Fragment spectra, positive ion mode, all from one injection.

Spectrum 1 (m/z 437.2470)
strong (>30%): 156.0789 235.1175 253.1299 [C11H17N4O3+]
medium (5-30%): 110.0757 157.1357 157.0819 207.1228 [C9H19O5+] 236.1204 185.1307 120.0840 191.1325
weak (<5%): 166.0602 136.0754 [C8H10NO+]
-> Likely formula C20H32N6O5 ([M+H]+, ion C20H33N6O5+). Class: Polypeptides. (p = 0.94). It comes off at 2.0 min.
Possible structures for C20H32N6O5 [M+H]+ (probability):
0.11 CCC(C)C(NC(=O)C(C)N)C(=O)N1CCCC1C(=O)NC(Cc1cnc[nH]1)C(=O)O (in silico)
0.07 CC(C)CC(NC(=O)C(C)N)C(=O)N1CCCC1C(=O)NC(Cc1cnc[nH]1)C(=O)O (in silico)
0.82 other

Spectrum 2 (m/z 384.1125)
strong (>30%): 252.0720 162.0792 [C9H10N2O+•] 192.0529 [C7H6N5O2+] 188.0573 [C8H6N5O+]
medium (5-30%): 136.0647 234.0616 206.0684 [C8H8N5O2+] 253.0744 148.0644 163.0823
-> Neutral formula C14H17N5O8 ([M+H]+); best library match S-N6-succinyladenosine, SMILES OC1C(O)C(CO)OC1n1cnc2c(NC(CC(=O)O)C(=O)O)ncnc21. Class: Nucleosides, nucleotides, and analogues > Purine nucleosides. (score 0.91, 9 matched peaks). It comes off at 2.4 min.

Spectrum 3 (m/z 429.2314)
strong (>30%): 215.1393 [C10H19N2O3+]
medium (5-30%): 185.0923 [C8H13N2O3+] 187.1095 216.1439 213.0878 [C9H13N2O4+] 215.1038 [C9H15N2O4+]
-> Likely formula C19H32N4O7 ([M+H]+, ion C19H33N4O7+). Class: Polypeptides. (p = 0.94). It comes off at 2.7 min.
Possible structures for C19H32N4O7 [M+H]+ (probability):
0.14 CC(C)C(N)C(=O)NC(CC(=O)O)C(=O)N1CCCC1C(=O)NC(C(=O)O)C(C)C (in silico)
0.03 CC(C)C(NC(=O)C1CCCN1C(=O)C(NC(=O)C(N)CC(=O)O)C(C)C)C(=O)O (in silico)
0.83 other

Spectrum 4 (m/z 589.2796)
strong (>30%): 258.1085 [C10H16N3O5+] 129.0688 329.1461 201.0878 102.0597 261.1449
medium (5-30%): 157.1356 185.1291 [C9H17N2O2+] 215.1400 [C10H19N2O3+] 197.1277 [C8H15N5O+•] 148.0617 101.0743 259.1125 326.1693 242.1483 [C9H18N6O2+•] 272.1249 [C11H18N3O5+] 86.1020 173.0934 [C7H13N2O3+] 301.1496 155.0829 [C7H11N2O2+] 414.2378 240.0985 [C10H14N3O4+]
-> Likely formula C24H40N6O11 ([M+H]+, ion C24H41N6O11+). Class: Carboxylic acids and derivatives. (p = 0.95). It comes off at 2.7 min.

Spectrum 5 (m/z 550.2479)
strong (>30%): 187.1090 [C8H15N2O3+] 235.1086 [C12H15N2O3+]
medium (5-30%): 263.1027 [C13H15N2O4+] 120.0847 236.1061 188.1153 201.1259 129.1038 171.1163 [C13H15+] 199.1069 318.1637 [C8H24N5O8+] 136.0778 175.0863 [C10H11N2O+] 213.0872 [C9H13N2O4+] 217.1184 [C9H17N2O4+] 185.0935 [C8H13N2O3+] 288.1505 144.0848 153.1043 240.1330
weak (<5%): 217.0940 [C7H13N4O4+] 110.0767
-> Likely formula C25H35N5O9 ([M+H]+, ion C25H36N5O9+). Class: Polypeptides. (p = 0.92). It comes off at 3.0 min.
Possible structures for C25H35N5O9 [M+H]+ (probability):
0.21 CC(NC(=O)C1CCCN1C(=O)C(NC(=O)C(Cc1ccccc1)NC(=O)C(N)CC(=O)O)C(C)O)C(=O)O (in silico)
0.79 other

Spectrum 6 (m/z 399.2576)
strong (>30%): 183.1504 [C10H19N2O+]
medium (5-30%): 86.1018 211.1441 [C11H19N2O2+] 184.1548 199.1809 [C11H23N2O+] 189.1242 [C8H17N2O3+] 110.0761
-> Likely formula C19H34N4O5 ([M+H]+, ion C19H35N4O5+). Class: Polypeptides. (p = 0.91). It comes off at 3.1 min.

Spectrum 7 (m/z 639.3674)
strong (>30%): 342.1645 245.1131 [C10H17N2O5+]
medium (5-30%): 343.1689 413.1997 [C13H29N6O9+] 169.0986 [C8H13N2O2+] 214.1182 [C9H16N3O3+] 227.1756 [C12H23N2O2+] 217.1188 [C9H17N2O4+] 199.1820 [C11H23N2O+] 311.1701 183.1517 246.1166 141.1053
weak (<5%): 310.1776 [C15H24N3O4+]
-> Likely formula C30H50N6O9 ([M+H]+, ion C30H51N6O9+). Class: Polypeptides. (p = 0.93). It comes off at 3.2 min.

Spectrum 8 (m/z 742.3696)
strong (>30%): 742.3745 [C40H49FN7O6+ precursor] 156.0801 [C6H9FN4+•] 269.1589
medium (5-30%): 474.2172 471.2294 272.1565 201.1236 [C9H17N2O3+] 316.1497 739.3475 384.1850 320.1284 230.1180 215.1399 [C10H19N2O3+] 358.1979 740.3484 229.1552 [C11H21N2O3+] 456.2040 438.2061 559.3051 338.0804 213.1252 286.1370
-> C40H49FN7O6+ fits the precursor and fragments; [M+H]+ of C40H48FN7O6. Structure not assigned. It comes off at 3.4 min.

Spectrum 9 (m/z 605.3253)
strong (>30%): 244.1285 187.1452 [C9H19N2O2+]
medium (5-30%): 215.1402 [C10H19N2O3+] 245.1314 147.0794 [C8H9N3+•] 120.0852 227.1017 391.1973 [C19H27N4O5+] 229.1532 129.1062 171.1161 243.1381 [C16H19O2+] 230.0780 [C8H12N3O5+]
weak (<5%): 130.0507 [C5H8NO3+] 219.1508 [C13H19N2O+] 247.1339 201.1275 [C14H17O+] 156.0810 [C11H10N+] 136.0780 229.1202 392.1930 [C18H26N5O5+]
-> Likely formula C29H44N6O8 ([M+H]+, ion C29H45N6O8+). Class: Polypeptides. (p = 0.92). It comes off at 3.5 min.

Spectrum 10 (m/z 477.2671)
strong (>30%): 187.1445 [C9H19N2O2+] 126.0253 120.0848
medium (5-30%): 116.0746 337.2521 [C22H31N3+•] 215.1385 [C10H19N2O3+] 159.1175 [C12H15+] 145.1042 199.1502 161.1340 263.1371 213.1651 [C16H21+] 185.1327 [C14H17+] 177.1272 [C12H17O+] 319.2396 [C19H31N2O2+] 197.1317 209.1334 [C16H17+] 173.1340 [C13H17+] 208.0621 [C10H10NO4+] 135.1206 147.1182 [C11H15+] 171.1172 [C13H15+]
-> Likely formula C24H36N4O6 ([M+H]+, ion C24H37N4O6+). (p = 0.95). It comes off at 4.1 min.
Possible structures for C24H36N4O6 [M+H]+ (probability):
0.07 CC(C)CC(NC(=O)C(N)C(C)O)C(=O)NC(Cc1ccccc1)C(=O)N1CCCC1C(=O)O (in silico)
0.06 CCC(C)C(NC(=O)C(N)C(C)O)C(=O)NC(Cc1ccccc1)C(=O)N1CCCC1C(=O)O (in silico)
0.87 other

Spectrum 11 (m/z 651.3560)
strong (>30%): 359.1953 341.1847 387.1912 [C21H27N2O5+] 264.1226 369.1801 311.1753 [C19H23N2O2+] 339.1688 229.1546 [C11H21N2O3+] 377.2045 [C15H29N4O7+] 282.1325
medium (5-30%): 482.2638 [C24H38N2O8+•] 405.2001 [C16H29N4O8+] 452.2530 500.2752 [C27H38N3O6+] 261.1612 [C15H21N2O2+] 360.1988 388.1945 342.1872 212.1273 [C9H16N4O2+•] 351.1675 233.1662 [C14H21N2O+] 312.1796
-> Likely formula C32H50N4O10 ([M+H]+, ion C32H51N4O10+). Class: Carboxylic acids and derivatives. (p = 0.94). It comes off at 4.2 min.
Possible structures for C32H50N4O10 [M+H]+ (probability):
0.18 CC(C)CC(NC(=O)C(Cc1ccccc1)NCC(=O)C(O)C(O)C(O)CO)C(=O)NC(CC(C)C)C(=O)N1CCCC1C(=O)O (in silico)
0.82 other

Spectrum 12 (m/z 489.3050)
strong (>30%): 233.1634 261.1574 [C10H21N4O4+] 120.0849
medium (5-30%): 116.0770 229.1537 86.1021 234.1680 129.1062 110.0746 147.1154 262.1647 [C12H24NO5+]
weak (<5%): 187.0871 [C11H11N2O+] 166.0623 [C7H8N3O2+]
-> Ion formula C26H41N4O5+; adduct and structure open. Class: Polypeptides. (p = 1.00). It comes off at 4.2 min.

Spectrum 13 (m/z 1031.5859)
strong (>30%): 480.2730 496.2654 462.2617 498.2820 516.2922
medium (5-30%): 497.2680 481.2741 478.2572 463.2666 514.2775 464.2686 499.2841 460.2424 517.2928 479.2579 538.2772 482.2768 515.2798 518.2540 536.2547
weak (<5%): 126.0224 [C2H8NO3S+] 500.2836
-> Ion formula C52H91N2O14S2+; adduct and structure open. Class: Steroids and steroid derivatives. (p = 1.00). It comes off at 4.3 min.

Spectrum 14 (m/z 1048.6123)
strong (>30%): 462.2650 480.2762 498.2853 516.2980 538.2808 463.2662
medium (5-30%): 1031.5918 [C52H91N2O14S2+ (loss of NH3)] 499.2878 481.2781 517.3003 1032.5980 [C52H92N2O14S2+•] 533.3238 337.2504 [C19H33N2O3+] 464.2654 500.2867 539.2800 1033.6143 1033.5287 540.2875 518.2969
weak (<5%): 1034.6053 [C51H92N3O14S2+ (loss of CH2)] 482.2789
-> Ion formula C52H94N3O14S2+; adduct and structure open. Another ion of the same compound would help confirm this. (p = 0.97). It comes off at 4.4 min.

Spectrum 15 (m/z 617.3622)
strong (>30%): 263.1404 [C14H19N2O3+] 242.1512 [C11H20N3O3+] 214.1549 [C10H20N3O2+] 355.2333 [C17H31N4O4+] 264.1453
medium (5-30%): 197.1291 [C10H17N2O2+] 196.1451 [C10H18N3O+] 215.1577 229.1506 120.0837 225.1241 [C11H17N2O3+] 224.1388 376.2290 [C25H30NO2+] 540.0077 338.1988 250.1054 356.2369 183.1488 [C10H19N2O+] 249.1273 [C18H17O+] 243.1476 264.1180 462.2792 [C28H36N3O3+]
-> Likely formula C31H48N6O7 ([M+H]+, ion C31H49N6O7+). Class: Polypeptides. (p = 0.93). It comes off at 4.6 min.

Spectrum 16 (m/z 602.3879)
strong (>30%): 263.1382 199.1812 [C11H23N2O+] 227.1753 [C12H23N2O2+]
medium (5-30%): 264.1415 554.2436 86.1015 376.2199 [C15H30N5O6+]
weak (<5%): 228.1776
-> Likely formula C32H51N5O6 ([M+H]+, ion C32H52N5O6+). Class: Polypeptides. (p = 0.93). It comes off at 4.7 min.
Possible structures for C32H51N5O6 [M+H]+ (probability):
0.11 CCC(C)C(N)C(=O)NC(C(=O)NC(C(=O)N1CCCC1C(=O)NC(Cc1ccccc1)C(=O)O)C(C)CC)C(C)CC (in silico)
0.89 other

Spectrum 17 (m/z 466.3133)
strong (>30%): 337.2505 412.2821 [C23H40O6+•] 319.2404 213.1641 [C16H21+] 209.1317 [C16H17+] 227.1434 [C16H19O+] 199.1487 [C15H19+] 158.0838 211.1479 [C16H19+]
medium (5-30%): 227.1793 [C17H23+] 338.2527 413.2857 159.1182 [C12H15+] 147.1196 225.1632 [C17H21+] 295.2397 185.1346 229.1576 241.1931 183.1162 [C14H15+] 157.1029 201.1637 [C15H21+]
-> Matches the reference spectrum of glycocholic acid. Formula C26H43NO6, ion [M+H]+, structure CC(CCC(=O)NCC(=O)O)C1CCC2C3C(O)CC4CC(O)CCC4(C)C3CC(O)C12C. (Lipids and lipid-like molecules / Steroids and steroid derivatives). It comes off at 4.9 min.

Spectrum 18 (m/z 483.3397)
strong (>30%): 412.2816 [C23H40O6+•] 337.2523 [C24H33O+] 319.2406 [C19H31N2O2+]
medium (5-30%): 158.0837 [C10H10N2+•] 413.2880 213.1650 [C16H21+] 199.1497 [C15H19+] 338.2518 227.1429 [C16H19O+] 430.2902 209.1338 [C16H17+] 185.1350 211.1469 229.1586 [C16H21O+] 197.1331 225.1624 320.2421 159.1167 [C12H15+] 215.1815 241.1918 [C13H25N2O2+] 295.2463 227.1802 [C17H23+]
-> Level 3: C26H43NO6 | [M+NH4]+ | glycocholic acid or isomer | CC(CCC(=O)NCC(=O)O)C1CCC2C3C(O)CC4CC(O)CCC4(C)C3CC(O)C12C. Belongs to Lipids and lipid-like molecules > Steroids and steroid derivatives. It comes off at 4.9 min.

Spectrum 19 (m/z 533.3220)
strong (>30%): 462.2686 [C26H40NO4S+ (loss of H9NO3)] 337.2502 [C19H33N2O3+] 319.2397 [C19H31N2O2+] 126.0236 463.2697
medium (5-30%): 227.1441 [C16H19O+] 148.0047 480.2810 [C26H42NO5S+ (loss of 2 H2O + NH3)] 184.0759 208.0661 [C10H12N2OS+•] 199.1462 227.1788 [C17H23+] 338.2595 [C24H34O+•] 159.1169 [C12H15+] 213.1636 [C16H21+] 320.2472 382.3213 183.1185 241.1967 [C18H25+] 411.2432 212.1429 108.0146
-> C26H45NO7S, [M+NH4]+: Taurocholic acid or an isomer (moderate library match). CC(CCC(=O)NCCS(=O)(=O)O)C1CCC2C3C(O)CC4CC(O)CCC4(C)C3CC(O)C12C. Class: Lipids and lipid-like molecules / Steroids and steroid derivatives. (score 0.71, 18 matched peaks). It comes off at 5.5 min.

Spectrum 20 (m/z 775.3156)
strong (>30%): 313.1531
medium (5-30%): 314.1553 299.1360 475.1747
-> Likely formula C40H46N4O12 ([M+H]+, ion C40H47N4O12+). Class: Tetrapyrroles and derivatives. (p = 0.93). It comes off at 5.7 min.

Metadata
Species: Mus musculus
Instrument: maXis 4G
Extract: methanol-water (7:3)
Material: jejunum
Treatment: PLT bile acid gavage
Study: Bile acids gavage experiment
